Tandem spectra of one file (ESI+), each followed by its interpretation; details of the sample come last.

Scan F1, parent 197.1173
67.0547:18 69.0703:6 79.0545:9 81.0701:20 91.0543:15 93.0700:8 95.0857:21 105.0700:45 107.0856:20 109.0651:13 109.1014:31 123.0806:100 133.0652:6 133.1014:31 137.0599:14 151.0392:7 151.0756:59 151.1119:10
Ion formula C11H17O3+; adduct and structure open. Eluted at 3.6 min.

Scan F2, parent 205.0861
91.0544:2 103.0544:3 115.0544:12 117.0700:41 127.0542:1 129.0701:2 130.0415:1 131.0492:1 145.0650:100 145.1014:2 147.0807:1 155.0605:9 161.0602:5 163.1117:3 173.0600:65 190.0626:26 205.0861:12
Level 3: related to the [M+H-H2O]+ ion of Sinapyl alcohol, COc1cc(C=CCO)cc(OC)c1O, with +C (+12.0000 Da). Ion formula C12H13O3+. The scaffold is a hypothesis. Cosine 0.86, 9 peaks. Eluted at 3.4 min.

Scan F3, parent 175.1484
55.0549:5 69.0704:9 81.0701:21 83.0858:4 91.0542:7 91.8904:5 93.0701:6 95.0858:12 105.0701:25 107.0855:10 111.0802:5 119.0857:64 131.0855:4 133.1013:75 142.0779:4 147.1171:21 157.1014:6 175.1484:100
Assigned ions: 147.1171 C11H15+, 133.1013 C10H13+, 119.0857 C9H11+, 105.0701 C8H9+, 95.0858 C7H11+, 81.0701 C6H9+. Ion formula C13H19+; adduct and structure open. Eluted at 3.7 min.
Chance of each structure for C13H20O [M+H-H2O]+: 2,5,5-trimethyl-1,3,6,7-tetrahydronaphthalen-2-ol, CC1(O)CC=C2C(=CCCC2(C)C)C1 (12%); CC1=CC2=CC(O)CC(C)(C)C2CC1 (in silico) (3%); not listed (85%)

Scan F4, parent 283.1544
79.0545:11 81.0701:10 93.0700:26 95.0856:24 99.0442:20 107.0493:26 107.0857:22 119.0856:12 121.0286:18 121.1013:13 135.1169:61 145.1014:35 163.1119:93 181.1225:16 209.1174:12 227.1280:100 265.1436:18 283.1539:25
Ion formula C15H23O5+; adduct and structure open. Eluted at 3.3 min.

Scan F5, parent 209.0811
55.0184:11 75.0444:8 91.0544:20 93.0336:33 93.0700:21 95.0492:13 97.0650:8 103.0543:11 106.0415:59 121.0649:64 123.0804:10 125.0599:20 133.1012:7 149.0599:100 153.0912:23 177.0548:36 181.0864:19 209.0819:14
Ion formula C11H13O4+; adduct and structure open. Eluted at 3.6 min.

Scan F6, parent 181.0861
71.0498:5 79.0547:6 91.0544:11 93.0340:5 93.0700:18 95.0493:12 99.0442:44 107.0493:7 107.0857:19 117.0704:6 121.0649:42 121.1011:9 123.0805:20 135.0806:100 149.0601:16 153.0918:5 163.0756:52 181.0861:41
Peaks explained: 163.0756 C10H11O2+, 135.0806 C9H11O+, 99.0442 C5H7O2+. Ion formula C10H13O3+; adduct and structure open. Eluted at 3.6 min.

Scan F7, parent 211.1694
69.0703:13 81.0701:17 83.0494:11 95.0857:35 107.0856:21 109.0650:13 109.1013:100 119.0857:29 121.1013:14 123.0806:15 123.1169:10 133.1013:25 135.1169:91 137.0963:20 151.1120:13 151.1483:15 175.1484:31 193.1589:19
Ion formula C13H23O2+; adduct and structure open. Eluted at 3.4 min.

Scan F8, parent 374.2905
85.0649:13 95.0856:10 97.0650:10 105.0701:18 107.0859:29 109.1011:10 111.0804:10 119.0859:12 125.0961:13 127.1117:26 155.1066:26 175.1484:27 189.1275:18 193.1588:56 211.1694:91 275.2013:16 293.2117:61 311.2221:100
Tentative composition C20H40NO5+. Another ion of the same compound would help confirm this. Eluted at 3.4 min.

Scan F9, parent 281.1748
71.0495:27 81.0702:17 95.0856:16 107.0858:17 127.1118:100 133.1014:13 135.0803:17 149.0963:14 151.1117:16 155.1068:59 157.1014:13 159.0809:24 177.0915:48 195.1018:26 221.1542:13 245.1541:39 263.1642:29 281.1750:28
Ion formula C16H25O4+; adduct and structure open. Eluted at 3.5 min.

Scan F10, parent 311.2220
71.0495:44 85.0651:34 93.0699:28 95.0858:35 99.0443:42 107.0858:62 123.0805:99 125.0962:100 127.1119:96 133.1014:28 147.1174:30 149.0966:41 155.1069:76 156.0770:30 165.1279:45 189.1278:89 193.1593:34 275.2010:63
Fragments: 275.2010 C18H27O2+, 155.1069 C9H15O2+, 127.1119 C8H15O+, 125.0962 C8H13O+, 123.0805 C8H11O+, 107.0858 C8H11+. Ion formula C18H31O4+; adduct and structure open. Eluted at 3.4 min.

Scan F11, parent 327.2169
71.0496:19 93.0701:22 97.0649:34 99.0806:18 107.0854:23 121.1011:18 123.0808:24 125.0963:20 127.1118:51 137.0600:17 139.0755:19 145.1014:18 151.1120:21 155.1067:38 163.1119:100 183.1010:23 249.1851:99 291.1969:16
Peaks explained: 249.1851 C16H25O2+, 163.1119 C11H15O+, 155.1067 C9H15O2+, 127.1118 C8H15O+, 123.0808 C8H11O+, 97.0649 C6H9O+. Ion formula C18H31O5+; adduct and structure open. Eluted at 3.6 min.

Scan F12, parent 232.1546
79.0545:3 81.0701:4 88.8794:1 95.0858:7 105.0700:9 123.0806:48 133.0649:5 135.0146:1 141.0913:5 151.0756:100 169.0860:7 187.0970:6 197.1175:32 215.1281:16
Ion formula C11H22NO4+; adduct and structure open. Eluted at 3.6 min.

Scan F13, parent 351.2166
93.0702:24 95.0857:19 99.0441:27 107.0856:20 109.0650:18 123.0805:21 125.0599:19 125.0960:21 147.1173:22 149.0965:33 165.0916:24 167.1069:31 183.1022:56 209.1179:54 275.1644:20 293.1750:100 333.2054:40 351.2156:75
Ion formula C20H31O5+; adduct and structure open. Eluted at 3.6 min.

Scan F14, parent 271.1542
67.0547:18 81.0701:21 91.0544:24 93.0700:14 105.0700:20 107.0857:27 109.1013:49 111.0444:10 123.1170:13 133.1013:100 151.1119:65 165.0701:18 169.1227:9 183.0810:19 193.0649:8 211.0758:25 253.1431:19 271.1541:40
Ion formula C14H23O5+; adduct and structure open. Eluted at 3.4 min.

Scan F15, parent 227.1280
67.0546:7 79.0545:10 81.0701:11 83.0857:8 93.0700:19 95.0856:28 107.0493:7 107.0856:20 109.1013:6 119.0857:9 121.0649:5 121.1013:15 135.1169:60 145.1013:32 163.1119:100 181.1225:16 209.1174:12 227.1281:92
Ion formula C12H19O4+; adduct and structure open. Eluted at 3.5 min.

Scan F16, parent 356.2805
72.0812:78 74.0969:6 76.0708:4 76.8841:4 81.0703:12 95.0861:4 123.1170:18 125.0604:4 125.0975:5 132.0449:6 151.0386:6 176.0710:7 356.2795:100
C20H38NO4+; most likely C20H37NO4 as [M+H]+. No structure assigned. Eluted at 3.3 min.
Chance of each structure for C20H37NO4 [M+H]+: CN1C(C)(C)CC(OC(=O)CCCCCCCCC(=O)O)CC1(C)C (48%); CN1CCC(OC(=O)CCCCCCCCC(=O)O)C(C)(C)C1(C)C (10%); CN1CC(C)(C)C(OC(=O)CCCCCCCCC(=O)O)CC1(C)C (4%); not listed (38%)

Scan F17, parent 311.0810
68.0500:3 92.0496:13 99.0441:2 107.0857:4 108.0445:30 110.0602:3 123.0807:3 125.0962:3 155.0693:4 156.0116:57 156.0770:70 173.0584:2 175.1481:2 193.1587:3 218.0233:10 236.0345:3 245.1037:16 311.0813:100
Main product ions: 245.1037 C12H13N4O2+, 218.0233 C6H8N3O4S+, 156.0770 C6H10N3O2+, 156.0116 C6H6NO2S+, 108.0445 C6H6NO+, 92.0496 C6H6N+. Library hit: Sulfadimethoxine; C12H14N4O4S; [M+H]+; COc1cc(NS(=O)(=O)c2ccc(N)cc2)nc(OC)n1. Could also be Sulfadoxine (COc1ncnc(NS(=O)(=O)c2ccc(N)cc2)c1OC). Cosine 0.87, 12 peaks. Eluted at 3.3 min.

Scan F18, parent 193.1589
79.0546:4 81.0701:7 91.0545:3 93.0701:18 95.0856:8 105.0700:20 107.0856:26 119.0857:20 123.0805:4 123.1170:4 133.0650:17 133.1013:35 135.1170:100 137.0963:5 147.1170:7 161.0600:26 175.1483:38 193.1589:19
Assigned ions: 175.1483 C13H19+, 135.1170 C10H15+. C13H21O+; most likely C13H20O as [M+H]+. No structure assigned. Eluted at 3.6 min.
Chance of each structure for C13H20O [M+H]+: Ionone, CC(=O)C=CC1C(C)=CCCC1(C)C (7%); 1-(3-methyl-6-prop-1-en-2-ylcyclohex-2-en-1-yl)propan-2-one, C=C(C)C1CCC(C)=CC1CC(C)=O (5%); pseudoionone, CC(=O)C=CC=C(C)CCC=C(C)C (4%); not listed (84%)

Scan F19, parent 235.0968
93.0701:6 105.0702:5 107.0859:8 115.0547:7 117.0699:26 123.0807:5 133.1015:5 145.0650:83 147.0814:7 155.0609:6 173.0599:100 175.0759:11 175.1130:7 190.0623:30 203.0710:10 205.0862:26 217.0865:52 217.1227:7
C13H15O4+; most likely C13H14O4 as [M+H]+. No structure assigned. Eluted at 3.4 min.

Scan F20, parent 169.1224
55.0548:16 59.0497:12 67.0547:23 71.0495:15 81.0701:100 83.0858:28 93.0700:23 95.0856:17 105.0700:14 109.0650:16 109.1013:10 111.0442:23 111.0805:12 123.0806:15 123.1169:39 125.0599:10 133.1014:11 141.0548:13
Ion formula C10H17O2+; adduct and structure open. Eluted at 3.4 min.

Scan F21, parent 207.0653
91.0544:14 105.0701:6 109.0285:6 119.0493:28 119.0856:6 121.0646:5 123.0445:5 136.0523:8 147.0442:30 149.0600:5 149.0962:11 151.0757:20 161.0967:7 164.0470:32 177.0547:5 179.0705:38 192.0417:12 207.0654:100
Assigned ions: 179.0705 C10H11O3+, 151.0757 C9H11O2+, 147.0442 C9H7O2+, 119.0493 C8H7O+, 109.0285 C6H5O2+, 91.0544 C7H7+. Ion formula C11H11O4+; adduct and structure open. Eluted at 3.4 min.

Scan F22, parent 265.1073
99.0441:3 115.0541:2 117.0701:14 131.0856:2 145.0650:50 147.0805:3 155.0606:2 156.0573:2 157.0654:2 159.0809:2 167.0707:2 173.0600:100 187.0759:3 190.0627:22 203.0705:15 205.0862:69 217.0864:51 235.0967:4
Fragment formulas: 217.0864 C13H13O3+, 205.0862 C12H13O3+, 173.0600 C11H9O2+, 145.0650 C10H9O+. Ion formula C14H17O5+; adduct and structure open. Eluted at 3.4 min.

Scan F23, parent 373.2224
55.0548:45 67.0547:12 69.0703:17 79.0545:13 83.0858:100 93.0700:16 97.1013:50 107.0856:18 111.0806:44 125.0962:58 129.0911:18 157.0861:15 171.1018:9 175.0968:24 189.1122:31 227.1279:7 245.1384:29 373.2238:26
Tentative composition C19H33O7+. Eluted at 3.6 min.

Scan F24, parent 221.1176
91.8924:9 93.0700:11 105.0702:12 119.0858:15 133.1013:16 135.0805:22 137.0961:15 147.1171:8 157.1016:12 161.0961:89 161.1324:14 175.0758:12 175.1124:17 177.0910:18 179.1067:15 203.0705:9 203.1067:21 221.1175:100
Peaks explained: 161.0961 C11H13O+, 135.0805 C9H11O+. Ion formula C13H17O3+; adduct and structure open. Eluted at 3.3 min.

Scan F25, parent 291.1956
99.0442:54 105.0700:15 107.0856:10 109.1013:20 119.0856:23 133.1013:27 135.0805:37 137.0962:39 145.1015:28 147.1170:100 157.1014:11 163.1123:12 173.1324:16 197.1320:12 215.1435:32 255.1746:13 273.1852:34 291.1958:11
Ion formula C18H27O3+; adduct and structure open. Eluted at 3.3 min.

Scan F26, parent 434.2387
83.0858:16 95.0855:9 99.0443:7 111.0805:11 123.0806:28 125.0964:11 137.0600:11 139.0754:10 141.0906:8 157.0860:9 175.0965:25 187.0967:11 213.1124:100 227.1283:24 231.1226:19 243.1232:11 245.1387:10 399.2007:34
Assigned ions: 213.1124 C11H17O4+, 175.0965 C8H15O4+, 123.0806 C8H11O+. C20H36NO9+; most likely C20H32O9 as [M+NH4]+. No structure assigned. Eluted at 3.6 min.

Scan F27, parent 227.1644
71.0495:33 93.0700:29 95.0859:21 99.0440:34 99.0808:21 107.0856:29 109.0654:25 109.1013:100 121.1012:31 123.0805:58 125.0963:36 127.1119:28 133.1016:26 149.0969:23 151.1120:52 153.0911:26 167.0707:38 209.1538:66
C13H23O3+; most likely C13H22O3 as [M+H]+. No structure assigned. Eluted at 3.7 min.
Chance of each structure for C13H22O3 [M+H]+: 6,6-dimethyl-2,5,10-undecanetrione, CC(=O)CCCC(C)(C)C(=O)CCC(C)=O (14%); not listed (86%)

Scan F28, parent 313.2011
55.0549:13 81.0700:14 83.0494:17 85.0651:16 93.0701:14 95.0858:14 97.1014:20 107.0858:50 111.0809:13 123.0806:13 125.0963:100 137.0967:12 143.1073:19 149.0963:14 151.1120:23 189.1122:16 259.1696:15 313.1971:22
Ion formula C17H29O5+; adduct and structure open. Eluted at 3.6 min.

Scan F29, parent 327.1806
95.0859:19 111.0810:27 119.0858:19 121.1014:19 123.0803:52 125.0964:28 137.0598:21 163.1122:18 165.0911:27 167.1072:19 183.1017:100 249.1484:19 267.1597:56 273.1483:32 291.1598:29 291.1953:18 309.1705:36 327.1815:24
Fragment formulas: 309.1705 C17H25O5+, 267.1597 C15H23O4+, 183.1017 C10H15O3+, 123.0803 C8H11O+. C17H27O6+; most likely C17H26O6 as [M+H]+. No structure assigned. Eluted at 3.5 min.

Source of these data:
Organism: Homo sapiens
Acquired on: Q Exactive
Study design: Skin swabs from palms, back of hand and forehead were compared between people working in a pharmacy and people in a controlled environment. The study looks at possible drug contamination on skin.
Material: skin swab
Data set: Pharm vs Control Skin study
